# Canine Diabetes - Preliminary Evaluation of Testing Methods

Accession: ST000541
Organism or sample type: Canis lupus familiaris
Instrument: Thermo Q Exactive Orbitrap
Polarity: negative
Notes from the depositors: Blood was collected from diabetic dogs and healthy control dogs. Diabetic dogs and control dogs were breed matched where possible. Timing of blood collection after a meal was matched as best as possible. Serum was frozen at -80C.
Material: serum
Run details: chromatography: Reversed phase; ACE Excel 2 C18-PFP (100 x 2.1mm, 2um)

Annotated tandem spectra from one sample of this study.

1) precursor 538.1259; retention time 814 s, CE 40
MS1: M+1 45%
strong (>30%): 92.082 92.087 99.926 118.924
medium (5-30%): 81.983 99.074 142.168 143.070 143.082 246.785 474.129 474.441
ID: No confident match or formula.

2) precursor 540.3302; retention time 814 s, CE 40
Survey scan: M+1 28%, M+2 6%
strong (>30%): 255.233 [C16H31O2-] 480.310 [C23H47NO7P-]
medium (5-30%): 78.958 [O3P-] 224.069 [C7H15NO5P-]
weak (<5%): 152.996 168.044
ID: lysophosphatidylcholine; LPC 16:0; C24H50NO7P; [M+HCOO]-.

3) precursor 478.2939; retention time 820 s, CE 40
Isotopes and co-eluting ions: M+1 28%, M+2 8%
strong (>30%): 281.249 [C18H33O2-]
medium (5-30%): 78.959 [O3P-] 92.083 140.012 [C2H7NO4P-] 478.295 [C23H45NO7P- (precursor)]
weak (<5%): 75.881 80.999 92.088 179.167 211.133 223.012 241.744 293.136 310.037
ID: Fragments are those of a lysophosphatidylethanolamine. Mass fits LPE 18:1, C23H46NO7P, as [M-H]-.

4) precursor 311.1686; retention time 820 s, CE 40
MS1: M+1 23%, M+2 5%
strong (>30%): 183.012 [C8H7O3S-] 311.169 [C17H27O3S- (precursor)]
weak (<5%): 119.051 197.028 [C9H9O3S-]
ID: C17H27O3S-; most likely C17H28O3S as [M-H]-. No structure assigned. Class: Benzene and substituted derivatives.
Structure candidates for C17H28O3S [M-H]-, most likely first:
- 4-undecan-3-ylbenzenesulfonic acid, CCCCCCCCC(CC)c1ccc(S(=O)(=O)O)cc1 (13%)
- 4-undecan-6-ylbenzenesulfonic acid, CCCCCC(CCCCC)c1ccc(S(=O)(=O)O)cc1 (11%)
- C11-LAS, CCCCCCC(CCCC)c1ccc(S(=O)(=O)O)cc1 (7%)
- 4-undecan-2-ylbenzenesulfonic acid, CCCCCCCCCC(C)c1ccc(S(=O)(=O)O)cc1 (7%)
- not listed (62%)

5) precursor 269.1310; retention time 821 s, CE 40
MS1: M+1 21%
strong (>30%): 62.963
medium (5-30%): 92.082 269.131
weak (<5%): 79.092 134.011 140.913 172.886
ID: Composition C14H22O3P-; not identified further.
Structure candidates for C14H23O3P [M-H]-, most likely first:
- (2,4-ditert-butylphenyl) dihydrogen phosphite, CC(C)(C)c1ccc(OP(O)O)c(C(C)(C)C)c1 (9%)
- (3,5-ditert-butylphenyl) dihydrogen phosphite, CC(C)(C)c1cc(OP(O)O)cc(C(C)(C)C)c1 (7%)
- (2,6-ditert-butylphenyl) dihydrogen phosphite, CC(C)(C)c1cccc(C(C)(C)C)c1OP(O)O (4%)
- not listed (80%)

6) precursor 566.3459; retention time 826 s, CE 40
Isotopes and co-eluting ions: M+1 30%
strong (>30%): 281.250 [C18H33O2-] 506.325 [C25H49NO7P-]
medium (5-30%): 78.958 [O3P-] 224.069 [C7H15NO5P-]
weak (<5%): 152.996 168.043
ID: LPC 18:1, C26H52NO7P, [M+HCOO]-; lysophosphatidylcholine by its class-specific fragments. Double-bond position and branching are not determined.

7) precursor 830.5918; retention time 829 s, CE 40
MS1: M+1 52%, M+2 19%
strong (>30%): 279.234 283.265 [C18H35O2-]
medium (5-30%): 78.958 [O3P-] 92.085 281.249 [C18H33O2-] 770.569 [C43H81NO8P-]
weak (<5%): 168.043 [C4H11NO4P-] 224.071
ID: phosphatidylcholine; PC 18:0_18:2; C44H84NO8P; [M+HCOO]-.

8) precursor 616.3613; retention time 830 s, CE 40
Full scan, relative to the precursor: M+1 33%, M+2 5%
strong (>30%): 78.959 [O3P-] 331.262 556.343
medium (5-30%): 58.991 550.854
ID: LPC 22:4, C30H54NO7P, [M+HCOO]-; lysophosphatidylcholine by its class-specific fragments. The chain is known only by its carbons and double bonds.

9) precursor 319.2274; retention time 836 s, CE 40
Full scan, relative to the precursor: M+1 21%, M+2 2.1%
strong (>30%): 59.013 [C2H3O2-] 179.108 [C11H15O2-] 199.851 257.229 301.217 [C20H29O2-] 319.228 [C20H31O3- (precursor)]
medium (5-30%): 69.034 [C4H5O-] 92.081 92.086 116.929 136.894 163.114
ID: C20H31O3-; most likely C20H32O3 as [M-H]-. No structure assigned.

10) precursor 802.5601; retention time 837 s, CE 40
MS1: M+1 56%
strong (>30%): 92.082 255.233 [C16H31O2-] 279.234 [C18H31O2-]
medium (5-30%): 78.959 [O3P-] 108.871 486.746 538.142 608.507 625.938 635.774 670.720 719.768 742.539 [C41H77NO8P-]
weak (<5%): 473.151
ID: Head-group and chain ions give phosphatidylcholine: PC 16:0_18:2, C42H80NO8P, [M+HCOO]-.

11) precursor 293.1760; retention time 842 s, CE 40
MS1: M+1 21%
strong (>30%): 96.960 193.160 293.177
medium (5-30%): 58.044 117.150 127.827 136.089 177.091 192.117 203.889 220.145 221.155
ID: Unknown.

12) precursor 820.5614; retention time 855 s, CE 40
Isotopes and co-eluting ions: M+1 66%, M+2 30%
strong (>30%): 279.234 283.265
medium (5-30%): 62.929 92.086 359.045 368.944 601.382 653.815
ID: No confident match or formula.
